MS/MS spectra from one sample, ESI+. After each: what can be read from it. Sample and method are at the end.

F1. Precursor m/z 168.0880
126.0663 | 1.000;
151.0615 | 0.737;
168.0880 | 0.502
C6H10N5O+; most likely C6H9N5O as [M+H]+. No structure assigned. Class: Diazines. It comes off at 20 s.
Peaks: 168.0880 C6H10N5O+ (precursor) | 151.0615 C6H7N4O+ | 126.0663 C5H8N3O+

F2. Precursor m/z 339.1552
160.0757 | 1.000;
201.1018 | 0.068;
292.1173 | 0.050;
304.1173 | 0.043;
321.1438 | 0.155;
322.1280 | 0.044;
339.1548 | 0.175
C16H23N2O6+; most likely C16H22N2O6 as [M+H]+. No structure assigned. It comes off at 24 s.
Peaks: 339.1548 C16H23N2O6+ (precursor) | 322.1280 C16H20NO6+ | 201.1018 C12H13N2O+ | 160.0757 C10H10NO+
Possible structures for C16H22N2O6 [M+H]+ (probability): Oc1ccc2[nH]cc(CCNCC3(O)OCC(O)C(O)C3O)c2c1 (11%) | OCC1OC(O)C(NCCc2c[nH]c3ccc(O)cc23)C(O)C1O (in silico) (4%) | OCC1OC(NCCc2c[nH]c3ccc(O)cc23)C(O)C(O)C1O (in silico) (4%) | not listed (81%)

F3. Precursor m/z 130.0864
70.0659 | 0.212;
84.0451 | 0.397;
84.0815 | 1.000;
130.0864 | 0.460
The ion is C6H12NO2+. Class: Carboxylic acids and derivatives. Possibly formed in the source. It comes off at 17 s.
Peaks: 130.0864 C6H12NO2+ (precursor) | 84.0815 C5H10N+ | 84.0451 C4H6NO+ | 70.0659 C4H8N+

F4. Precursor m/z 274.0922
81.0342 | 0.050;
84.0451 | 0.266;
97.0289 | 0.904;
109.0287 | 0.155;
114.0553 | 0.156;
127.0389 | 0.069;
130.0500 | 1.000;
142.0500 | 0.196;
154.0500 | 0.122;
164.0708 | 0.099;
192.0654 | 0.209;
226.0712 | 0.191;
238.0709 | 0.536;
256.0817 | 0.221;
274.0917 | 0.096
The ion is C11H16NO7+. Class: Carboxylic acids and derivatives. It comes off at 18 s.
Peaks: 274.0917 C11H16NO7+ (precursor) | 256.0817 C11H14NO6+ | 238.0709 C11H12NO5+ | 226.0712 C10H12NO5+ | 192.0654 C10H10NO3+ | 164.0708 C9H10NO2+ | 154.0500 C7H8NO3+ | 142.0500 C6H8NO3+ | 130.0500 C5H8NO3+ | 127.0389 C6H7O3+ | 114.0553 C5H8NO2+ | 109.0287 C6H5O2+ | 97.0289 C5H5O2+ | 84.0451 C4H6NO+ | 81.0342 C5H5O+
Possible structures for C11H17NO8 [M+H-H2O]+ (probability): N-Fructosyl pyroglutamate, O=C(O)C1CCC(=O)N1CC1(O)OC(CO)C(O)C1O (12%) | O=C(O)C1CCC(=O)N1CC1(O)OCC(O)C(O)C1O (7%) | O=C(CN1C(=O)CCC1C(=O)O)C(O)C(O)C(O)CO (4%) | not listed (77%)

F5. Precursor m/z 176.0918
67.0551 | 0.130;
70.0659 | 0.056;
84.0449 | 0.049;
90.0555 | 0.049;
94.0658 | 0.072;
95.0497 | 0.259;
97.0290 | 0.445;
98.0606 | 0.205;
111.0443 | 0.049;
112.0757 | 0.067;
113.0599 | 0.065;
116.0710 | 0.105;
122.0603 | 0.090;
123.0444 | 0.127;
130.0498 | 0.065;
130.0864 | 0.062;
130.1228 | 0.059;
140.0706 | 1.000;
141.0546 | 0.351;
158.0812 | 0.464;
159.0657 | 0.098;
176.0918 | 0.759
C7H14NO4+; most likely C7H13NO4 as [M+H]+. No structure assigned. It comes off at 21 s.
Peaks: 176.0918 C7H14NO4+ (precursor) | 159.0657 C7H11O4+ | 158.0812 C7H12NO3+ | 141.0546 C7H9O3+ | 140.0706 C7H10NO2+ | 130.0864 C6H12NO2+ | 130.0498 C5H8NO3+ | 123.0444 C7H7O2+ | 122.0603 C7H8NO+ | 116.0710 C5H10NO2+ | 113.0599 C6H9O2+ | 112.0757 C6H10NO+ | 111.0443 C6H7O2+ | 98.0606 C5H8NO+ | 97.0290 C5H5O2+ | 95.0497 C6H7O+ | 94.0658 C6H8N+ | 90.0555 C3H8NO2+ | 84.0449 C4H6NO+ | 70.0659 C4H8N+ | 67.0551 C5H7+
Possible structures for C7H13NO4 [M+H]+ (probability): Calistegin B2, OC1C2CCC(O)(N2)C(O)C1O (7%) | 3,5-dihydroxy-7-iminoheptanoic acid, N=CCC(O)CC(O)CC(=O)O (6%) | not listed (87%)

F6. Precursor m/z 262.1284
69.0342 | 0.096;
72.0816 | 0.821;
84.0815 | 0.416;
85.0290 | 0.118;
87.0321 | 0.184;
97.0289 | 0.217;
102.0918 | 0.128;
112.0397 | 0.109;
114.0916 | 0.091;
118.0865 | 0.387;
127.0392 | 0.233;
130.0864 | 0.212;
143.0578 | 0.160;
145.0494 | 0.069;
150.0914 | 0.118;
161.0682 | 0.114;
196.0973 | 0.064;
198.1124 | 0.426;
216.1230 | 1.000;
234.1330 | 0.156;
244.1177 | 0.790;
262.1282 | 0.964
The ion is C11H20NO6+. Class: Carboxylic acids and derivatives. It comes off at 16 s.
Peaks: 262.1282 C11H20NO6+ (precursor) | 244.1177 C11H18NO5+ | 216.1230 C10H18NO4+ | 198.1124 C10H16NO3+ | 196.0973 C10H14NO3+ | 150.0914 C9H12NO+ | 145.0494 C6H9O4+ | 130.0864 C6H12NO2+ | 127.0392 C6H7O3+ | 118.0865 C5H12NO2+ | 114.0916 C6H12NO+ | 112.0397 C5H6NO2+ | 102.0918 C5H12NO+ | 97.0289 C5H5O2+ | 85.0290 C4H5O2+ | 84.0815 C5H10N+ | 72.0816 C4H10N+ | 69.0342 C4H5O+

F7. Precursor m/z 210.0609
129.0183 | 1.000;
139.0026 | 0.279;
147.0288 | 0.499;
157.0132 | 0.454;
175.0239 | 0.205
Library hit: Citric acid; C6H8O7; [M+NH4]+; O=C(O)CC(O)(CC(=O)O)C(=O)O. (Carboxylic acids and derivatives). It comes off at 19 s.
Peaks: 175.0239 C6H7O6+ | 157.0132 C6H5O5+ | 147.0288 C5H7O5+ | 129.0183 C5H5O4+

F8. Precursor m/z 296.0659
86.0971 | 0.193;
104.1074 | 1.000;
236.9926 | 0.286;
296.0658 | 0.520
Glycero-3-phosphocholine, C[N+](C)(C)CCOP(=O)([O-])OCC(O)CO; C8H20NO6P, [M+K]+. No standard was run. Class: Glycerophospholipids. It comes off at 14 s.
Peaks: 296.0658 C8H20KNO6P+ (precursor) | 236.9926 C5H11KO6P+ from *CCOP(=O)([O-])OCC(O)CO | 104.1074 C5H14NO+ choline | 86.0971 C5H12N+
Possible structures for C8H20NO6P [M+K]+ (probability): Glycero-3-phosphocholine, C[N+](C)(C)CCOP(=O)([O-])OCC(O)CO (95%) | not listed (5%)

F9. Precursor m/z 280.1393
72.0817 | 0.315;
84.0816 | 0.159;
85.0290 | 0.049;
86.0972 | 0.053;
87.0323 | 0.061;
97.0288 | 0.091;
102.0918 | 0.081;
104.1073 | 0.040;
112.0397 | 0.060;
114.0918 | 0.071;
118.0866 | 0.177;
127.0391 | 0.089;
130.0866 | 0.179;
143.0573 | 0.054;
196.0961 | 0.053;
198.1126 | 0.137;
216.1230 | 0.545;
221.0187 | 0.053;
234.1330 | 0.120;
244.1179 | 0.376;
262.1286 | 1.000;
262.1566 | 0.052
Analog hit: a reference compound | CC(C)(C)C(N)C(=O)OCC(=O)C(O)C(O)C(O)CO | [M+H]+ | delta -14.0157 | -CH2. Likely C11H21NO7, observed as [M+H]+. Probably one CH2 fewer (demethylated form or lower homolog); the site is not known. The link is tentative. It comes off at 24 s.
Peaks: 262.1286 C11H20NO6+ | 244.1179 C11H18NO5+ | 216.1230 C10H18NO4+ | 198.1126 C10H16NO3+ | 130.0866 C6H12NO2+ | 118.0866 C5H12NO2+ | 114.0918 C6H12NO+ | 102.0918 C5H12NO+ | 97.0288 C5H5O2+ | 86.0972 C5H12N+ | 85.0290 C4H5O2+ | 84.0816 C5H10N+ | 72.0817 C4H10N+

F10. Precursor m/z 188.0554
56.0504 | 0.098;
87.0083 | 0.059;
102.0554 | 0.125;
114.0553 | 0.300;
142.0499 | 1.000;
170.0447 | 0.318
The ion is C7H10NO5+. Class: Carboxylic acids and derivatives. It comes off at 21 s.
Peaks: 170.0447 C7H8NO4+ | 142.0499 C6H8NO3+ | 114.0553 C5H8NO2+ | 102.0554 C4H8NO2+ | 87.0083 C3H3O3+ | 56.0504 C3H6N+
Possible structures for C7H9NO5 [M+H]+ (probability): Macpca, O=C(O)CC(=O)NC1(C(=O)O)CC1 (22%) | not listed (78%)

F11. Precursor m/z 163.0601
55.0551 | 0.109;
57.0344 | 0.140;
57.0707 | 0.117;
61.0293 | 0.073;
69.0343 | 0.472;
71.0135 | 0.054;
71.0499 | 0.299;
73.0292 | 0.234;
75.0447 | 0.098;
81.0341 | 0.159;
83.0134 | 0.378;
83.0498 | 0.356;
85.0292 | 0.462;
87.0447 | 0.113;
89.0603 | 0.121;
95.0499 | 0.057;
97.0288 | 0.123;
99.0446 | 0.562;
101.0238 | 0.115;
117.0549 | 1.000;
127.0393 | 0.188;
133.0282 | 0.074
The ion is C6H11O5+. It comes off at 10 s.
Peaks: 127.0393 C6H7O3+ | 117.0549 C5H9O3+ | 101.0238 C4H5O3+ | 99.0446 C5H7O2+ | 97.0288 C5H5O2+ | 89.0603 C4H9O2+ | 87.0447 C4H7O2+ | 85.0292 C4H5O2+ | 83.0498 C5H7O+ | 83.0134 C4H3O2+ | 81.0341 C5H5O+ | 75.0447 C3H7O2+ | 73.0292 C3H5O2+ | 71.0499 C4H7O+ | 71.0135 C3H3O2+ | 69.0343 C4H5O+ | 61.0293 C2H5O2+ | 57.0707 C4H9+ | 57.0344 C3H5O+ | 55.0551 C4H7+

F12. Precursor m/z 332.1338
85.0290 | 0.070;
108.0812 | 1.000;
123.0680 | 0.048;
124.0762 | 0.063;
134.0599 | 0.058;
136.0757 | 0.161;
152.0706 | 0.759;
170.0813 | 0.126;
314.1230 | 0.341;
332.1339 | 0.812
The ion is C14H22NO8+. Class: Pyridines and derivatives. It comes off at 19 s.
Peaks: 332.1339 C14H22NO8+ (precursor) | 314.1230 C14H20NO7+ | 170.0813 C8H12NO3+ | 152.0706 C8H10NO2+ | 136.0757 C8H10NO+ | 134.0599 C8H8NO+ | 124.0762 C7H10NO+ | 108.0812 C7H10N+ | 85.0290 C4H5O2+

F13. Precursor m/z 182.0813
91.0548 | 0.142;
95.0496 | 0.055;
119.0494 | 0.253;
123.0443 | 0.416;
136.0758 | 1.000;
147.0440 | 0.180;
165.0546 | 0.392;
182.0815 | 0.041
The ion is C9H12NO3+. Class: Carboxylic acids and derivatives. It comes off at 17 s.
Peaks: 182.0815 C9H12NO3+ (precursor) | 165.0546 C9H9O3+ | 147.0440 C9H7O2+ | 136.0758 C8H10NO+ | 123.0443 C7H7O2+ | 119.0494 C8H7O+ | 95.0496 C6H7O+ | 91.0548 C7H7+

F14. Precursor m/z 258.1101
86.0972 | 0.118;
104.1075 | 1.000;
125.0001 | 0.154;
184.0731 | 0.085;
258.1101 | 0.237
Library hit: Glycero-3-phosphocholine; C8H21NO6P; [M]+; C[N+](C)(C)CCOP(=O)(O)OCC(O)CO. (Lipids and lipid-like molecules / Glycerophospholipids). It comes off at 16 s.
Peaks: 258.1101 C8H21NO6P+ (precursor) | 184.0731 C5H15NO4P+ | 125.0001 C2H6O4P+ | 104.1075 C5H14NO+ | 86.0972 C5H12N+

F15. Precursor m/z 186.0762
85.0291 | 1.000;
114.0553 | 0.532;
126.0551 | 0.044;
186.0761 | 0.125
The ion is C8H12NO4+. It comes off at 2 s.
Peaks: 186.0761 C8H12NO4+ (precursor) | 126.0551 C6H8NO2+ | 114.0553 C5H8NO2+ | 85.0291 C4H5O2+

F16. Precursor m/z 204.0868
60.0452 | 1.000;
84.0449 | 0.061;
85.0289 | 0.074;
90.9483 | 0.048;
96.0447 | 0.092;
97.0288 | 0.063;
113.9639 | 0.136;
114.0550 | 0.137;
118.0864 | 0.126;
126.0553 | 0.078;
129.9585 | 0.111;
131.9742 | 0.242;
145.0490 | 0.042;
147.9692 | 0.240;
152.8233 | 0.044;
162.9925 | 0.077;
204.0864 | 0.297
The ion is C8H14NO5+. It comes off at 13 s.
Peaks: 204.0864 C8H14NO5+ (precursor) | 145.0490 C6H9O4+ | 126.0553 C6H8NO2+ | 118.0864 C5H12NO2+ | 114.0550 C5H8NO2+ | 97.0288 C5H5O2+ | 96.0447 C5H6NO+ | 85.0289 C4H5O2+ | 84.0449 C4H6NO+ | 60.0452 C2H6NO+
Possible structures for C8H15NO6 [M+H-H2O]+ (probability): N-Acetyl-glucopyranosylamine, CC(=O)NC1OC(CO)C(O)C(O)C1O (13%) | not listed (87%)

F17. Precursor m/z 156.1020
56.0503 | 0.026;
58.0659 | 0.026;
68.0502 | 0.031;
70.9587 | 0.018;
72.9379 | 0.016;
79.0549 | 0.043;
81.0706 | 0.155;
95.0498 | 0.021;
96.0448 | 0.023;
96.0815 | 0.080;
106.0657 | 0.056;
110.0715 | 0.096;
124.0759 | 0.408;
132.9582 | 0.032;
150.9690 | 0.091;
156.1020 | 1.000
The ion is C8H14NO2+. It comes off at 22 s.
Peaks: 156.1020 C8H14NO2+ (precursor) | 124.0759 C7H10NO+ | 106.0657 C7H8N+ | 96.0815 C6H10N+ | 96.0448 C5H6NO+ | 95.0498 C6H7O+ | 81.0706 C6H9+ | 79.0549 C6H7+ | 68.0502 C4H6N+ | 58.0659 C3H8N+ | 56.0503 C3H6N+
Possible structures for C8H13NO2 [M+H]+ (probability): methyl 7-azabicyclo[2.2.1]heptane-2-carboxylate, COC(=O)C1CC2CCC1N2 (6%) | Pyrrolam B, COC12CCCN1C(=O)CC2 (4%) | methyl 2,3,4,7-tetrahydro-1H-azepine-5-carboxylate, COC(=O)C1=CCNCCC1 (3%) | not listed (87%)

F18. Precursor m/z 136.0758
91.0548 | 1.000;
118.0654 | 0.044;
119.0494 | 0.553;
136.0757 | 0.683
The ion is C8H10NO+. Possibly formed in the source. It comes off at 20 s.
Peaks: 136.0757 C8H10NO+ (precursor) | 119.0494 C8H7O+ | 118.0654 C8H8N+ | 91.0548 C7H7+

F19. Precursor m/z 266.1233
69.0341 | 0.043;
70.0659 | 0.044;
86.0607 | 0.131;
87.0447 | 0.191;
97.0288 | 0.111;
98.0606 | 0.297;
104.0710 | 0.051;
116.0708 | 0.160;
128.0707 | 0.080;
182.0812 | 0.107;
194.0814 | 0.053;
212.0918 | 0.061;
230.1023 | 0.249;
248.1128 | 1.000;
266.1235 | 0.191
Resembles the [M+H]+ spectrum of a known compound (O=CC(NCC(O)CO)C(O)C(O)C(O)CO, m/z 254.1234); the precursor differs by +C. Formula C10H19NO7, [M+H]+. The link is tentative. It comes off at 15 s.
Peaks: 266.1235 C10H20NO7+ (precursor) | 248.1128 C10H18NO6+ | 230.1023 C10H16NO5+ | 212.0918 C10H14NO4+ | 194.0814 C10H12NO3+ | 182.0812 C9H12NO3+ | 128.0707 C6H10NO2+ | 116.0708 C5H10NO2+ | 104.0710 C4H10NO2+ | 98.0606 C5H8NO+ | 97.0288 C5H5O2+ | 86.0607 C4H8NO+

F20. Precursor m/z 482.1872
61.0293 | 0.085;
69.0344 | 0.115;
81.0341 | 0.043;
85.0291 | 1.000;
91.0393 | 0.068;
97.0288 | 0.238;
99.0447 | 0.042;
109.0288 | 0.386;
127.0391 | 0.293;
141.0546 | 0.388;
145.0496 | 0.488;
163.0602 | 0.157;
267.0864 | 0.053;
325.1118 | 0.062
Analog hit: Orcinol gentiobioside | Cc1cc(O)cc(OC2OC(COC3OC(CO)C(O)C(O)C3O)C(O)C(O)C2O)c1 | [M+NH4]+ | delta +15.9949 | +O. Likely C19H28O13, observed as [M+NH4]+. Reads as an extra oxygen (hydroxylated or oxidized form). The scaffold is a hypothesis. It comes off at 26 s.
Peaks: 163.0602 C6H11O5+ | 145.0496 C6H9O4+ | 141.0546 C7H9O3+ | 127.0391 C6H7O3+ | 109.0288 C6H5O2+ | 97.0288 C5H5O2+ | 85.0291 C4H5O2+ | 81.0341 C5H5O+ | 69.0344 C4H5O+ | 61.0293 C2H5O2+

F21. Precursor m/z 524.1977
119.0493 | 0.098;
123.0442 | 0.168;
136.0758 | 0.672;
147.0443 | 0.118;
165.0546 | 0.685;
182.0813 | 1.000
Formula only (level 4): ion C21H34NO14+; adduct uncertain. It comes off at 20 s.
Peaks: 182.0813 C9H12NO3+ | 165.0546 C9H9O3+ | 147.0443 C9H7O2+ | 123.0442 C7H7O2+ | 119.0493 C8H7O+

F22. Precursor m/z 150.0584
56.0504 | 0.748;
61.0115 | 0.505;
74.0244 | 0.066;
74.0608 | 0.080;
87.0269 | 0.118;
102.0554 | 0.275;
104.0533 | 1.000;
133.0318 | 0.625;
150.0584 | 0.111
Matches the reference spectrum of Methionine. Formula C5H11NO2S, ion [M+H]+, structure CSCCC(N)C(=O)O. (Organic acids and derivatives > Carboxylic acids and derivatives). It comes off at 18 s.
Peaks: 150.0584 C5H12NO2S+ (precursor) | 133.0318 C5H9O2S+ | 104.0533 C4H10NS+ | 102.0554 C4H8NO2+ | 87.0269 C4H7S+ | 74.0608 C3H8NO+ | 74.0244 C2H4NO2+ | 61.0115 C2H5S+ | 56.0504 C3H6N+

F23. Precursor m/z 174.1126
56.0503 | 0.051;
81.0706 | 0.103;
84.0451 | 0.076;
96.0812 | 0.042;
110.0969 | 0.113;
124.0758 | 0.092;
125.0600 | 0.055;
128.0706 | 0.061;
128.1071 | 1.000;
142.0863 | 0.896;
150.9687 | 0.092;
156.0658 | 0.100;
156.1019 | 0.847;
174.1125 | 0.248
C8H16NO3+; most likely C8H15NO3 as [M+H]+. No structure assigned. It comes off at 20 s.
Peaks: 174.1125 C8H16NO3+ (precursor) | 156.1019 C8H14NO2+ | 142.0863 C7H12NO2+ | 128.1071 C7H14NO+ | 128.0706 C6H10NO2+ | 125.0600 C7H9O2+ | 124.0758 C7H10NO+ | 110.0969 C7H12N+ | 96.0812 C6H10N+ | 84.0451 C4H6NO+ | 81.0706 C6H9+ | 56.0503 C3H6N+

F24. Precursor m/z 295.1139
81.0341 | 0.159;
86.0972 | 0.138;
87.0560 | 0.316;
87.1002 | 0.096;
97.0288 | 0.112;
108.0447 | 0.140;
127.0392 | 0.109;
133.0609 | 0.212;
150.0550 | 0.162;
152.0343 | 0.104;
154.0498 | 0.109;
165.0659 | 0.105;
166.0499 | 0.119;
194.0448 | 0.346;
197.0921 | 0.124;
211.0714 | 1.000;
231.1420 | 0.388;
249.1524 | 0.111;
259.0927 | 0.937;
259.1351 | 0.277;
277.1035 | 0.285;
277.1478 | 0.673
C10H19N2O8+; most likely C10H18N2O8 as [M+H]+. No structure assigned. It comes off at 17 s.
Peaks: 277.1035 C10H17N2O7+ | 259.0927 C10H15N2O6+ | 211.0714 C9H11N2O4+ | 197.0921 C9H13N2O3+ | 194.0448 C9H8NO4+ | 166.0499 C8H8NO3+ | 165.0659 C8H9N2O2+ | 154.0498 C7H8NO3+ | 152.0343 C7H6NO3+ | 150.0550 C8H8NO2+ | 133.0609 C4H9N2O3+ | 127.0392 C6H7O3+ | 108.0447 C6H6NO+ | 97.0288 C5H5O2+ | 87.0560 C3H7N2O+ | 86.0972 C5H12N+ | 81.0341 C5H5O+
Possible structures for C10H18N2O8 [M+H]+ (probability): NC(=O)CC(N)C(=O)OC(C=O)C(O)C(O)C(O)CO (23%) | Fructose-asparagine, NC(=O)CC(NCC(=O)C(O)C(O)C(O)CO)C(=O)O (6%) | not listed (71%)

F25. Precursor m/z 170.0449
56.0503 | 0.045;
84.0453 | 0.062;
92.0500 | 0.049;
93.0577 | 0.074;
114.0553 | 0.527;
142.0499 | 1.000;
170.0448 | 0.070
The ion is C7H8NO4+. It comes off at 22 s.
Peaks: 170.0448 C7H8NO4+ (precursor) | 142.0499 C6H8NO3+ | 114.0553 C5H8NO2+ | 92.0500 C6H6N+ | 84.0453 C4H6NO+ | 56.0503 C3H6N+

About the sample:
Organism: Solanum tuberosum
Acquired on: Orbitrap
Extract: methanol with 1% acetic acid
Material: tuber skin (periderm)
Keywords: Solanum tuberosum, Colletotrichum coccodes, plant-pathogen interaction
